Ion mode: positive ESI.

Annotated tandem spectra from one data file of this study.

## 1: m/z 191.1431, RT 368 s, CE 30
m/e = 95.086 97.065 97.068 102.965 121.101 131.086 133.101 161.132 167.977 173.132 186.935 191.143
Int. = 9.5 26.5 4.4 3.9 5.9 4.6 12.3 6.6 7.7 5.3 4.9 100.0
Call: Composition C13H19O+; not identified further. Estimated probability 0.99.

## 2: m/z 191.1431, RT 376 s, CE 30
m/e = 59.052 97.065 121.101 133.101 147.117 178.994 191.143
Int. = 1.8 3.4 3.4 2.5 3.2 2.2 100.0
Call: C13H19O+; most likely C13H18O as [M+H]+. No structure assigned. Estimated probability 0.91.
Chance of each structure for C13H18O [M+H]+: 4-[(E)-but-2-enylidene]-3,5,5-trimethylcyclohex-2-en-1-one, CC=CC=C1C(C)=CC(=O)CC1(C)C: 0.44; 8-methyltricyclo[6.4.0.02,4]dodec-1(12)-en-11-one, CC12CCCC3CC3C1=CC(=O)CC2: 0.10; CC12C=CCC(C)(CCC1)C2=CC=O: 0.07; something else: 0.39

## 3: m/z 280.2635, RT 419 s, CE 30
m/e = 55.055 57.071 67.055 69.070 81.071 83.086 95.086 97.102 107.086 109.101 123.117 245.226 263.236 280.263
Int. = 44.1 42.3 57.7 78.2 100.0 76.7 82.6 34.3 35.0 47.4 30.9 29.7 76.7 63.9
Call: Composition C18H34NO+; not identified further. Class: Fatty Acyls. Estimated probability 1.00.
